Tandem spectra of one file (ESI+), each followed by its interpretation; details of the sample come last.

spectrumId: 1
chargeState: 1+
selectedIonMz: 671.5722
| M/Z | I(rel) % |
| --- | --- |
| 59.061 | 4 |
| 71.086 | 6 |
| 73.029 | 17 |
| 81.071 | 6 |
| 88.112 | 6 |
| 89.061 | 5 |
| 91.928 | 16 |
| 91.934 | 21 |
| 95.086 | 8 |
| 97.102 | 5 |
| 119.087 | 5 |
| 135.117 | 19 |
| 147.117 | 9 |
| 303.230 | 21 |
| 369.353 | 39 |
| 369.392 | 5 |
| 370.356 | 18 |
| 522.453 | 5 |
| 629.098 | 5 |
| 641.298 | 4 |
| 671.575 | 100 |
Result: Lipid CE 18:2 (C45H76O2, [M+Na]+); chains and positions are not fixed. Another ion of the same compound would help confirm this. tR 1059 s.
Peaks: 71.086 = C5H11+ | 73.029 = C3H5O2+ | 81.071 = C6H9+ | 95.086 = C7H11+ | 97.102 = C7H13+ | 119.087 = C9H11+ | 135.117 = C10H15+ | 147.117 = C11H15+ | 303.230 = C18H32NaO2+ | 671.575 = precursor

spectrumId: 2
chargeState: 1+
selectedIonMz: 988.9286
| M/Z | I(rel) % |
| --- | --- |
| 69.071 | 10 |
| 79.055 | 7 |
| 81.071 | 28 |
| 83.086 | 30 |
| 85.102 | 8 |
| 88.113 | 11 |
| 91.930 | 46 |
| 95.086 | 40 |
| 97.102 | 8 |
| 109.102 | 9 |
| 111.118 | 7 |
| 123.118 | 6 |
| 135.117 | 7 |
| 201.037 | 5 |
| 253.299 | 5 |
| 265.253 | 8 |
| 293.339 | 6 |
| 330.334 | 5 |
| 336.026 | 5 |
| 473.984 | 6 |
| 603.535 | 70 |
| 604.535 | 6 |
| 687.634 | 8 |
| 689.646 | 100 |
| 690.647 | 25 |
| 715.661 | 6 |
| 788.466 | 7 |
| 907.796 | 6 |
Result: Ion formula C63H122NO6+; adduct and structure open. tR 1070 s.
Peaks: 69.071 = C5H9+ | 79.055 = C6H7+ | 81.071 = C6H9+ | 83.086 = C6H11+ | 85.102 = C6H13+ | 95.086 = C7H11+ | 97.102 = C7H13+ | 109.102 = C8H13+ | 111.118 = C8H15+ | 123.118 = C9H15+ | 135.117 = C10H15+ | 265.253 = C18H33O+ | 603.535 = C39H71O4+ | 604.535 = C38H70NO4+ | 687.634 = C45H83O4+ | 689.646 = C45H85O4+ | 690.647 = C44H84NO4+ | 715.661 = C47H87O4+

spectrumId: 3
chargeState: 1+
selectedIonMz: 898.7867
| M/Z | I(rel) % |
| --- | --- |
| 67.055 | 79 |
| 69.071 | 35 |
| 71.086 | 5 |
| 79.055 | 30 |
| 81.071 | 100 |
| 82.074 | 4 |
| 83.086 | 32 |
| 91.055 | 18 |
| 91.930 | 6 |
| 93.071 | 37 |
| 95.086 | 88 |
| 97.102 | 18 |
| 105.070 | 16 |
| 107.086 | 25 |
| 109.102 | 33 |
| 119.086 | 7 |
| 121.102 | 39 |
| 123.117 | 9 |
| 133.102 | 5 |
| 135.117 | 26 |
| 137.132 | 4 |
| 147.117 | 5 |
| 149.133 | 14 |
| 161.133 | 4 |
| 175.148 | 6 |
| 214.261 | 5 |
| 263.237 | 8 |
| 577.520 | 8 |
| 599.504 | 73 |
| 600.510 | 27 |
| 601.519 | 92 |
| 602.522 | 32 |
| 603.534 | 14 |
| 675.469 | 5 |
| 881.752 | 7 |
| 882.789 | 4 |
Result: Ion formula C57H104NO6+; adduct and structure open. Class: Glycerolipids. tR 1075 s.
Peaks: 67.055 = C5H7+ | 69.071 = C5H9+ | 71.086 = C5H11+ | 79.055 = C6H7+ | 81.071 = C6H9+ | 83.086 = C6H11+ | 91.055 = C7H7+ | 93.071 = C7H9+ | 95.086 = C7H11+ | 97.102 = C7H13+ | 105.070 = C8H9+ | 107.086 = C8H11+ | 109.102 = C8H13+ | 119.086 = C9H11+ | 121.102 = C9H13+ | 123.117 = C9H15+ | 133.102 = C10H13+ | 135.117 = C10H15+ | 147.117 = C11H15+ | 149.133 = C11H17+ | 161.133 = C12H17+ | 175.148 = C13H19+ | 263.237 = C18H31O+ | 577.520 = C37H69O4+ | 599.504 = C39H67O4+ | 601.519 = C39H69O4+ | 603.534 = C39H71O4+

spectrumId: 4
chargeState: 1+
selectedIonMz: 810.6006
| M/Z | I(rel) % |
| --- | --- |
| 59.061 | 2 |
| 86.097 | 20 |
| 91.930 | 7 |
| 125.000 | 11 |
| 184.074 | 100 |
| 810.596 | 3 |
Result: Lipid: PC 38:4 (C46H84NO8P, [M+H]+). tR 1082 s.
Peaks: 86.097 = C5H12N+ | 125.000 = C2H6O4P+ | 184.074 = C5H15NO4P+ | 810.596 = precursor

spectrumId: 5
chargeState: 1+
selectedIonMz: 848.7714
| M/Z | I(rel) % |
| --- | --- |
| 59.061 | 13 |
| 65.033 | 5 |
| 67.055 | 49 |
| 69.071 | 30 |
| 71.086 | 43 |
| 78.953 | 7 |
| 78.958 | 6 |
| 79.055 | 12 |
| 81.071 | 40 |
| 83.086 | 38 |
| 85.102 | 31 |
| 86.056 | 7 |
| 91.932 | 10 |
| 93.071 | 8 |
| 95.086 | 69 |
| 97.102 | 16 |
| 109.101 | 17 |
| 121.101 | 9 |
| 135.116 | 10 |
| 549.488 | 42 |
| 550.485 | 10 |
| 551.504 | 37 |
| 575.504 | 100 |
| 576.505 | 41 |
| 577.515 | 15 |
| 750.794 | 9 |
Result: Ion formula C53H102NO6+; adduct and structure open. Class: Glycerolipids. tR 1089 s.
Peaks: 67.055 = C5H7+ | 69.071 = C5H9+ | 71.086 = C5H11+ | 79.055 = C6H7+ | 81.071 = C6H9+ | 83.086 = C6H11+ | 85.102 = C6H13+ | 93.071 = C7H9+ | 95.086 = C7H11+ | 97.102 = C7H13+ | 109.101 = C8H13+ | 121.101 = C9H13+ | 135.116 = C10H15+ | 549.488 = C35H65O4+ | 550.485 = C34H64NO4+ | 551.504 = C35H67O4+ | 575.504 = C37H67O4+

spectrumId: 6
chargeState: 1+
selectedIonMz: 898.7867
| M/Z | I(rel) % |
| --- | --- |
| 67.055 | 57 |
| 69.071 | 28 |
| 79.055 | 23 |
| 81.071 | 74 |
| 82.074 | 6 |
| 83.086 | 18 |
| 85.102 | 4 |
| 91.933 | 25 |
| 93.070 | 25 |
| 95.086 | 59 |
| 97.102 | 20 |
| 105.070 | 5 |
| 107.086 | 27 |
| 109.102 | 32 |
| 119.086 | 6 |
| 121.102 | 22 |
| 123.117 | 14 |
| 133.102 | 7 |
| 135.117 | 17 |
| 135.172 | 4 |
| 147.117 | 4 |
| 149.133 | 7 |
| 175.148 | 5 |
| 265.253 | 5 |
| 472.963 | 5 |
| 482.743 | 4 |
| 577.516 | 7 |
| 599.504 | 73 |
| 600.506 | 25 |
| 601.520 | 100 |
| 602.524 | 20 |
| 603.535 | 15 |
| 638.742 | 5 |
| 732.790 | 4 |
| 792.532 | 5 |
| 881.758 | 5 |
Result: Ion formula C57H104NO6+; adduct and structure open. Class: Glycerolipids. tR 1096 s.
Peaks: 67.055 = C5H7+ | 69.071 = C5H9+ | 79.055 = C6H7+ | 81.071 = C6H9+ | 83.086 = C6H11+ | 85.102 = C6H13+ | 93.070 = C7H9+ | 95.086 = C7H11+ | 97.102 = C7H13+ | 105.070 = C8H9+ | 107.086 = C8H11+ | 109.102 = C8H13+ | 119.086 = C9H11+ | 121.102 = C9H13+ | 123.117 = C9H15+ | 133.102 = C10H13+ | 135.117 = C10H15+ | 147.117 = C11H15+ | 149.133 = C11H17+ | 175.148 = C13H19+ | 265.253 = C18H33O+ | 599.504 = C39H67O4+ | 601.520 = C39H69O4+ | 603.535 = C39H71O4+ | 881.758 = C57H101O6+ loss of NH3

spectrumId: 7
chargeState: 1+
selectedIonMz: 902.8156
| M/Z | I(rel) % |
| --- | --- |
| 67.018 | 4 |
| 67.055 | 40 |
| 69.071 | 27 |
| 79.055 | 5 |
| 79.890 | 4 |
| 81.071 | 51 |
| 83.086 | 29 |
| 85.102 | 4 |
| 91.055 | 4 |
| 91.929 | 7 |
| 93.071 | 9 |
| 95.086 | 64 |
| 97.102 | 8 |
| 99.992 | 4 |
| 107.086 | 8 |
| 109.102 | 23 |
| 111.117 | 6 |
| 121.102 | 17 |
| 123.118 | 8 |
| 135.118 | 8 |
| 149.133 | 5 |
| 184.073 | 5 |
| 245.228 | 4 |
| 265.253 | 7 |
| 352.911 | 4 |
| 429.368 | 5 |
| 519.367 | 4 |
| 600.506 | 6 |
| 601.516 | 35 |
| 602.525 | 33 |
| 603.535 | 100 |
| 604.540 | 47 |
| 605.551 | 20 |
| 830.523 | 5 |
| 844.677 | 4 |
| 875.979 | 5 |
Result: Lipid: TG 54:3 (C57H104O6, [M+NH4]+). Sum composition; the individual chains are not resolved. tR 1104 s.
Peaks: 67.055 = C5H7+ | 69.071 = C5H9+ | 79.055 = C6H7+ | 81.071 = C6H9+ | 83.086 = C6H11+ | 93.071 = C7H9+ | 95.086 = C7H11+ | 97.102 = C7H13+ | 107.086 = C8H11+ | 109.102 = C8H13+ | 111.117 = C8H15+ | 121.102 = C9H13+ | 123.118 = C9H15+ | 135.118 = C10H15+ | 149.133 = C11H17+ | 265.253 = C18H33O+ | 603.535 = C39H71O4+ | 605.551 = C39H73O4+

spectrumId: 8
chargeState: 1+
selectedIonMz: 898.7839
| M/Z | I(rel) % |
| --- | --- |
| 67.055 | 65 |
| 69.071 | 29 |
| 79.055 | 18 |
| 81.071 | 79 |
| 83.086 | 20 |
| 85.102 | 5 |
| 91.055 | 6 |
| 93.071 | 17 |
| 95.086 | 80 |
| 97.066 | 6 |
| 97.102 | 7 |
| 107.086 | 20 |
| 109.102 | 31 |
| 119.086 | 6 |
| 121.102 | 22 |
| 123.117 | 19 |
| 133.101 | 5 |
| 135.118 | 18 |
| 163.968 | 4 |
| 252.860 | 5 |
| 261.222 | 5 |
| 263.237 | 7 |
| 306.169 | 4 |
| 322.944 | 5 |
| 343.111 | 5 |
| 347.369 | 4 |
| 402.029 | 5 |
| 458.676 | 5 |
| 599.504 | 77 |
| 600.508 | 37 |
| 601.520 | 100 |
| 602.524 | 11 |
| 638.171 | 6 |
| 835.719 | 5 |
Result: Lipid: TG 54:5 (C57H100O6, [M+NH4]+). tR 1119 s.
Peaks: 67.055 = C5H7+ | 69.071 = C5H9+ | 79.055 = C6H7+ | 81.071 = C6H9+ | 83.086 = C6H11+ | 85.102 = C6H13+ | 91.055 = C7H7+ | 93.071 = C7H9+ | 95.086 = C7H11+ | 97.066 = C6H9O+ | 97.102 = C7H13+ | 107.086 = C8H11+ | 109.102 = C8H13+ | 119.086 = C9H11+ | 121.102 = C9H13+ | 123.117 = C9H15+ | 133.101 = C10H13+ | 135.118 = C10H15+ | 261.222 = C18H29O+ | 263.237 = C18H31O+ | 347.369 = C25H47+ | 599.504 = C39H67O4+ | 601.520 = C39H69O4+ | 835.719 = C55H95O5+ loss of C2H9NO

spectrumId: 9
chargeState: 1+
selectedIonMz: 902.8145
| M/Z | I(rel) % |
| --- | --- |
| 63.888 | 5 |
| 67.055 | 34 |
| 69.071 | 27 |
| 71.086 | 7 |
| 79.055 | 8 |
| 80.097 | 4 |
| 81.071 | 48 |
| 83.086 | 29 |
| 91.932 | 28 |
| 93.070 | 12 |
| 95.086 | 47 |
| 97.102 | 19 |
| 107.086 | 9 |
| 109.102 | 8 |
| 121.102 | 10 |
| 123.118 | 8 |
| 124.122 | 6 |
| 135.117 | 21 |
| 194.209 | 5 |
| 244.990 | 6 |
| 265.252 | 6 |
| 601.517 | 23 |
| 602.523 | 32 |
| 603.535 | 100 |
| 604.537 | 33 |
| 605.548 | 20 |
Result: Ion formula C57H108NO6+; adduct and structure open. Class: Glycerolipids. tR 1127 s.
Peaks: 67.055 = C5H7+ | 69.071 = C5H9+ | 71.086 = C5H11+ | 79.055 = C6H7+ | 81.071 = C6H9+ | 83.086 = C6H11+ | 93.070 = C7H9+ | 95.086 = C7H11+ | 97.102 = C7H13+ | 107.086 = C8H11+ | 109.102 = C8H13+ | 121.102 = C9H13+ | 123.118 = C9H15+ | 135.117 = C10H15+ | 603.535 = C39H71O4+

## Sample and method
Sample origin: Homo sapiens
Instrument: Q-Exactive
Study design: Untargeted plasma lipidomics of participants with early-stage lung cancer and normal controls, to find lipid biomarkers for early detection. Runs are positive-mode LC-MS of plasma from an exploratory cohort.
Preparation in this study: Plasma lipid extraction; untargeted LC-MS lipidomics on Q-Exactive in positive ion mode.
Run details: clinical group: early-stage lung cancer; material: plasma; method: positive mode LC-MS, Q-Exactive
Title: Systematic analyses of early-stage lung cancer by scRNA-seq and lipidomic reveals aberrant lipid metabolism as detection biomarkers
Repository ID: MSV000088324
